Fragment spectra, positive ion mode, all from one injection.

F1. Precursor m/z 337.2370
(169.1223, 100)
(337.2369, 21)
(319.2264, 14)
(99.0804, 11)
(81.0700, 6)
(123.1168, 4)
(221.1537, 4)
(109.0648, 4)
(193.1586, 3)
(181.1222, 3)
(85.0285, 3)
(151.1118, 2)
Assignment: Ion formula C20H33O4+; adduct and structure open. Confidence 1.00. Retention time: 5.5 min.
Peaks:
81.0700 C6H9+
99.0804 C6H11O+
169.1223 C10H17O2+
319.2264 C20H31O3+ loss of H2O
337.2369 C20H33O4+ (precursor)

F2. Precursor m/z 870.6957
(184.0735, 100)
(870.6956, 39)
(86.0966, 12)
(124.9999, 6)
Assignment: Likely formula C50H96NO8P ([M+H]+, ion C50H97NO8P+). Likely class: Glycerophospholipids. Confidence 0.99. Retention time: 5.6 min.
Peaks:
86.0966 C5H12N+
124.9999 C2H6O4P+
184.0735 C5H15NO4P+
870.6956 C50H97NO8P+ (precursor)

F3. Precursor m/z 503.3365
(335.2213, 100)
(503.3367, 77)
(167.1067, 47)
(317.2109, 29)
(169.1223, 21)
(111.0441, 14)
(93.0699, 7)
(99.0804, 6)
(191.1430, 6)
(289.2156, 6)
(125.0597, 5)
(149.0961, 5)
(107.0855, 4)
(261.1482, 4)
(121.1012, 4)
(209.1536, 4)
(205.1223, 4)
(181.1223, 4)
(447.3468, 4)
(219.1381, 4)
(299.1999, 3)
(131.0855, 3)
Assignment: Likely formula C30H46O6 ([M+H]+, ion C30H47O6+). Confidence 0.82. Retention time: 5.7 min.
Peaks:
93.0699 C7H9+
99.0804 C6H11O+
107.0855 C8H11+
111.0441 C6H7O2+
125.0597 C7H9O2+
149.0961 C10H13O+
167.1067 C10H15O2+
169.1223 C10H17O2+
191.1430 C13H19O+
261.1482 C16H21O3+
289.2156 C19H29O2+
317.2109 C20H29O3+
335.2213 C20H31O4+
503.3367 C30H47O6+ (precursor)

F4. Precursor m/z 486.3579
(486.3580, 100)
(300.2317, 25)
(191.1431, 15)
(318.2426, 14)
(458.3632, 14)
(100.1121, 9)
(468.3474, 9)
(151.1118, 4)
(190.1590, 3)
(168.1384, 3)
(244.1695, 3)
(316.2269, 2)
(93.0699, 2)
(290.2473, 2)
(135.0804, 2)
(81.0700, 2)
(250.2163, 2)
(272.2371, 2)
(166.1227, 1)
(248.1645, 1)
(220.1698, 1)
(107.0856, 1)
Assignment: Ion formula C30H48NO4+; adduct and structure open. Confidence 0.98. Retention time: 5.7 min.
Peaks:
81.0700 C6H9+
93.0699 C7H9+
100.1121 C6H14N+
107.0856 C8H11+
135.0804 C9H11O+
151.1118 C10H15O+
166.1227 C10H16NO+
168.1384 C10H18NO+
190.1590 C13H20N+
191.1431 C13H19O+
220.1698 C14H22NO+
244.1695 C16H22NO+
248.1645 C15H22NO2+
250.2163 C16H28NO+
272.2371 C19H30N+
290.2473 C19H32NO+
300.2317 C20H30NO+
316.2269 C20H30NO2+
318.2426 C20H32NO2+
458.3632 C29H48NO3+ loss of CO
468.3474 C30H46NO3+ loss of H2O
486.3580 C30H48NO4+ (precursor)

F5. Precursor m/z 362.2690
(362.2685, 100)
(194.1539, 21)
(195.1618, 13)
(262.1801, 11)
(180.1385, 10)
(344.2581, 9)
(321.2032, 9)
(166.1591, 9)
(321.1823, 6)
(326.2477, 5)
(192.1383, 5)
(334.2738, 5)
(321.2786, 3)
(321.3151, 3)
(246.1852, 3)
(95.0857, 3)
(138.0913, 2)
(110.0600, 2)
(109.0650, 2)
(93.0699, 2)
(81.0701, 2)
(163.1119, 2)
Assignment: Ion formula C22H36NO3+; adduct and structure open. Confidence 0.97. Retention time: 5.8 min.
Peaks:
81.0701 C6H9+
93.0699 C7H9+
95.0857 C7H11+
109.0650 C7H9O+
110.0600 C6H8NO+
138.0913 C8H12NO+
163.1119 C11H15O+
166.1591 C11H20N+
180.1385 C11H18NO+
192.1383 C12H18NO+
194.1539 C12H20NO+
246.1852 C16H24NO+
262.1801 C16H24NO2+
326.2477 C22H32NO+ loss of 2 H2O
334.2738 C21H36NO2+ loss of CO
344.2581 C22H34NO2+ loss of H2O
362.2685 C22H36NO3+ (precursor)

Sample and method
Organism or sample type: Methylobacter tundripaludum
MS platform: Q-Exactive
Preparation in this study: Q-Exactive LC-MS/MS with collision energy 15 or stepped; HPLC fractions of extract re-analysed.
Method: stepped collision energy
Study: Methylobacter Natural Product Discovery
